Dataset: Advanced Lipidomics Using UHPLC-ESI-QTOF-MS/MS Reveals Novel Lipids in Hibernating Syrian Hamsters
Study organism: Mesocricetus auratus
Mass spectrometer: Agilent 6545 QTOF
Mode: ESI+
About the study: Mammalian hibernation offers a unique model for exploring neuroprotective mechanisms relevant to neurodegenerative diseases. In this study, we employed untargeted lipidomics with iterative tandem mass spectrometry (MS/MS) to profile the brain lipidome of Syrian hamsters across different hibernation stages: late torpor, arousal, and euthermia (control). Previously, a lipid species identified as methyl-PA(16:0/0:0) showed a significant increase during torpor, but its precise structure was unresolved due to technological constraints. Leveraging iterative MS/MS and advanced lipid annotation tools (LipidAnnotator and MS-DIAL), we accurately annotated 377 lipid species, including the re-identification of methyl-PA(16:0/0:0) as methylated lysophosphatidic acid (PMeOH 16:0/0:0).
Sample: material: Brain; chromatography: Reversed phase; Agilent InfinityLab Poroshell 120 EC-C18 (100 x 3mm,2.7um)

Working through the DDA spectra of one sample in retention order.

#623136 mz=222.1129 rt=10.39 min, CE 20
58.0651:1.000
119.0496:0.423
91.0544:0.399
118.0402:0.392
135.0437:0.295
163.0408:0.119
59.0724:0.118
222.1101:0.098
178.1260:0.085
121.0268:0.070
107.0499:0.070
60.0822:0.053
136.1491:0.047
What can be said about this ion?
Composition C12H16NO3+; not identified further.

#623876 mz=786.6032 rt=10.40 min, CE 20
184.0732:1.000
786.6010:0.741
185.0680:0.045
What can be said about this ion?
PC 36:2, C44H84NO8P, [M+H]+; phosphatidylcholine by its class-specific fragments.

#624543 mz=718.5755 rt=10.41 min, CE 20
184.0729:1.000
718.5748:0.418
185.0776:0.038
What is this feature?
ether phosphatidylcholine; PC O-32:1; C40H80NO7P; [M+H]+.

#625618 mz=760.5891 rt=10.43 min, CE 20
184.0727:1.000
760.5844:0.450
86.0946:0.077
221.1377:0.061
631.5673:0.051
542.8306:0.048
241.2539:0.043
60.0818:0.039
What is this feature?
[M+H]+ of PC 34:1, C42H82NO8P (rule-based lipid annotation).

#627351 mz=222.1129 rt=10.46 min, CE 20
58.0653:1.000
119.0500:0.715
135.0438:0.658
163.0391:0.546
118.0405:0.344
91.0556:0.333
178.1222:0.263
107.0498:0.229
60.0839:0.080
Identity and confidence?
Composition C12H16NO3+; not identified further.

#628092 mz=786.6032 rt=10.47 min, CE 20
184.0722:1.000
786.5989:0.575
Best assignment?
Composition C44H85NO8P+; not identified further. Class: Glycerophospholipids.

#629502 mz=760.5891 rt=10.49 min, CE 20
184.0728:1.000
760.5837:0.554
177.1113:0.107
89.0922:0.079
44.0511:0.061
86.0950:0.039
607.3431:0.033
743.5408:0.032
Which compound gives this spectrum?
[M+H]+ of PC 34:1, C42H82NO8P (rule-based lipid annotation).

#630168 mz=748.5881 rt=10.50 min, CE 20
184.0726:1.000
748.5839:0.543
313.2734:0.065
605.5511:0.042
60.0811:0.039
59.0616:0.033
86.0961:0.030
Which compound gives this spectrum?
Level 3: PC 33:0 | C41H82NO8P | [M+H]+.

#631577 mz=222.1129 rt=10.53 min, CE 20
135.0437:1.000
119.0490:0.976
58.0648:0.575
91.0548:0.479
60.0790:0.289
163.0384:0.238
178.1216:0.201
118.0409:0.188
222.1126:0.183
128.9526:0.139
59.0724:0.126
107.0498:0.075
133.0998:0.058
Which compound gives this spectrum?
Composition C12H16NO3+; not identified further.

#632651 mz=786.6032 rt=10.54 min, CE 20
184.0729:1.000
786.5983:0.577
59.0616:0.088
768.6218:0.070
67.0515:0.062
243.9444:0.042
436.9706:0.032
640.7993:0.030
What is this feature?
[M+H]+ of PC 36:2, C44H84NO8P (rule-based lipid annotation).

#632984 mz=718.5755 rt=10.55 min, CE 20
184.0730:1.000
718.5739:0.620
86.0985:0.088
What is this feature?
Level 3: PC O-32:1 | C40H80NO7P | [M+H]+.

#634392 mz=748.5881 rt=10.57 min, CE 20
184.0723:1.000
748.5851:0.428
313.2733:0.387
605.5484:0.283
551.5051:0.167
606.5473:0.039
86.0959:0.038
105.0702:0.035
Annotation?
Fragments are those of a phosphatidylcholine. Mass fits PC 33:0, C41H82NO8P, as [M+H]+.

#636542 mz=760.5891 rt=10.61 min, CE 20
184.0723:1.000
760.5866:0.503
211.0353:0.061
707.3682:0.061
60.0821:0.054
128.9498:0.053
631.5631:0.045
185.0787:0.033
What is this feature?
Fragments are those of a phosphatidylcholine. Mass fits PC 34:1, C42H82NO8P, as [M+H]+.

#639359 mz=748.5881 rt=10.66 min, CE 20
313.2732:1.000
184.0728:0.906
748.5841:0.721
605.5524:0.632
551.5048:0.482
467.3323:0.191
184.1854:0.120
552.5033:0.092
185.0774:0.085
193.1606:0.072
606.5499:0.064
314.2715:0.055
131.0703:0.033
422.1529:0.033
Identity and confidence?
Fragments are those of a phosphatidylcholine. Mass fits PC 33:0, C41H82NO8P, as [M+H]+.

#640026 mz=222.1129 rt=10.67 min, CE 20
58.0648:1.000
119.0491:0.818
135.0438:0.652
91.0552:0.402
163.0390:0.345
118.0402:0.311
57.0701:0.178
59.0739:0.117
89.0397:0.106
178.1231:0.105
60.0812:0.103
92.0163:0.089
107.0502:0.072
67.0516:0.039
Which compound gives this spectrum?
Composition C12H16NO3+; not identified further.

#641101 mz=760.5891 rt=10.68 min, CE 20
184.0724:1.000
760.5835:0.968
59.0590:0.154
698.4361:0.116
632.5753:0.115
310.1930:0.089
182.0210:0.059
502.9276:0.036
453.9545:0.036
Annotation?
phosphatidylcholine; PC 34:1; C42H82NO8P; [M+H]+. Only the total of carbons and double bonds is known.

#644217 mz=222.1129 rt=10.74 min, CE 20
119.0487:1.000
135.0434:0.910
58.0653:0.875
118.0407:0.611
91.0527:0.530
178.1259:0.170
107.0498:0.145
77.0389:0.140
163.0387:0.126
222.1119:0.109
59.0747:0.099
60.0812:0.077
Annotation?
Composition C12H16NO3+; not identified further.

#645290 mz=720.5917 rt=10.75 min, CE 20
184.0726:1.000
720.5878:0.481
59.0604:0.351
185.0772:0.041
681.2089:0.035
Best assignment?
ether phosphatidylcholine; PC O-32:0; C40H82NO7P; [M+H]+. Sum composition; the individual chains are not resolved.

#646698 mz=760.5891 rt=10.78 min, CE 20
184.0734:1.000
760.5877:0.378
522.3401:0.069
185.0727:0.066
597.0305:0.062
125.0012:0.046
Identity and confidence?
[M+H]+ of PC 34:1, C42H82NO8P (rule-based lipid annotation). Sum composition; the individual chains are not resolved.

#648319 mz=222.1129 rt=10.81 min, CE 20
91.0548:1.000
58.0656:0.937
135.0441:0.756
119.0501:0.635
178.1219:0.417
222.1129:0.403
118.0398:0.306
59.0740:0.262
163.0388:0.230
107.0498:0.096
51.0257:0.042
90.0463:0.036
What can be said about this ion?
Composition C12H16NO3+; not identified further.

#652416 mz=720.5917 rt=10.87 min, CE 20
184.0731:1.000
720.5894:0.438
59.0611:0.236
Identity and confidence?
Lipid: PC O-32:0 (C40H82NO7P, [M+H]+).

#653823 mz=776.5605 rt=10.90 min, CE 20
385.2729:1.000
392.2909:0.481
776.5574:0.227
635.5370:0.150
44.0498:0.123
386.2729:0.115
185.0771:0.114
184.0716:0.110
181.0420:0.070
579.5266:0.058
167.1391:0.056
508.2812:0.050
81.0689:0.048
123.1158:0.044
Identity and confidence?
Composition C45H79NO7P+; not identified further. Class: Glycerophospholipids.

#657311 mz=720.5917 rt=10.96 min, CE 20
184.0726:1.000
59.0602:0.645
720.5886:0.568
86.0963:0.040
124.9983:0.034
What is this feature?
Level 3: PC O-32:0 | C40H82NO7P | [M+H]+. Only the total of carbons and double bonds is known.

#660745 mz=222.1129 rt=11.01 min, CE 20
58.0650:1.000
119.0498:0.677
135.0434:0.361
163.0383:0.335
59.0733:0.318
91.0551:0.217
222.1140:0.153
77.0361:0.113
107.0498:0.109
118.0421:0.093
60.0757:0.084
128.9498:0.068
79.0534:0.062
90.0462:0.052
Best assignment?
Composition C12H16NO3+; not identified further.

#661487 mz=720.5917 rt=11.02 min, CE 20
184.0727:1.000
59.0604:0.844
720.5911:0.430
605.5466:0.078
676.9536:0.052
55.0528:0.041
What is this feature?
ether phosphatidylcholine; PC O-32:0; C40H82NO7P; [M+H]+. Only the total of carbons and double bonds is known.

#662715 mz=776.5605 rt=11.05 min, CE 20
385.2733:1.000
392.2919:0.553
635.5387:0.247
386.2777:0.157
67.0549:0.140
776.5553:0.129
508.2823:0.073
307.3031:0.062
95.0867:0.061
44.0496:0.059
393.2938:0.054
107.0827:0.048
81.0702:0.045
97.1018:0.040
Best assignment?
C45H79NO7P+; most likely C45H78NO7P as [M+H]+. No structure assigned. Class: Glycerophospholipids.

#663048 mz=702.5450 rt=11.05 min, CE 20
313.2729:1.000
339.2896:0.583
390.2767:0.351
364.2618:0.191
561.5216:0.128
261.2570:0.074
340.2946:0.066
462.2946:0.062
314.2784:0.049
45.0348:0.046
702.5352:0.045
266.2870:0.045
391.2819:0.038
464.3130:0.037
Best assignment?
C39H77NO7P+; most likely C39H76NO7P as [M+H]+. No structure assigned. Class: Glycerophospholipids.

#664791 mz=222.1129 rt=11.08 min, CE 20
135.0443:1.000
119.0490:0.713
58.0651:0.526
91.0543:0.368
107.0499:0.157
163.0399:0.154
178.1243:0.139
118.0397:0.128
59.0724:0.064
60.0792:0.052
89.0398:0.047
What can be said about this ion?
Composition C12H16NO3+; not identified further.

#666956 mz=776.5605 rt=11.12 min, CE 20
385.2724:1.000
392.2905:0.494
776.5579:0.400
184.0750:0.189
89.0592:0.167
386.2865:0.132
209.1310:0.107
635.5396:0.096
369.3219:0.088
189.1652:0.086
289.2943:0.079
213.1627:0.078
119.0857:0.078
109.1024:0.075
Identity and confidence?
Composition C45H79NO7P+; not identified further. Class: Glycerophospholipids.

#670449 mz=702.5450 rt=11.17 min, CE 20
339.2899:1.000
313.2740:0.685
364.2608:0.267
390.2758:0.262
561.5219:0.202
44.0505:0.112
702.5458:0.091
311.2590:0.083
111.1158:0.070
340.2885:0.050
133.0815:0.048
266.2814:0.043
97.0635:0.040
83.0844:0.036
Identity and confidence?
Composition C39H77NO7P+; not identified further. Class: Glycerophospholipids.

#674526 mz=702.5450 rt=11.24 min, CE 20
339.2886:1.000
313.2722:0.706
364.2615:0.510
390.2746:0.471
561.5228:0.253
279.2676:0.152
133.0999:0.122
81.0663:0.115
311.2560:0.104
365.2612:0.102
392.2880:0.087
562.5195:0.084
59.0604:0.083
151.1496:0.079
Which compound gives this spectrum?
C39H77NO7P+; most likely C39H76NO7P as [M+H]+. No structure assigned. Class: Glycerophospholipids.

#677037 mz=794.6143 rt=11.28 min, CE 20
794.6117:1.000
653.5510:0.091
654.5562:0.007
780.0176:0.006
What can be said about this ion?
Lipid HexCer 38:1;O3 (C44H85NO9, [M+Na]+); chains and positions are not fixed. Another ion of the same compound would help confirm this.

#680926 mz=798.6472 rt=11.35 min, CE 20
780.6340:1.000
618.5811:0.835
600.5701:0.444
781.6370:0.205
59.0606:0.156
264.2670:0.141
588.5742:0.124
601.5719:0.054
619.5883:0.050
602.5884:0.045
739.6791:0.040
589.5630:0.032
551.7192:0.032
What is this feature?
C46H88NO9+; most likely C46H87NO9 as [M+H]+. No structure assigned.
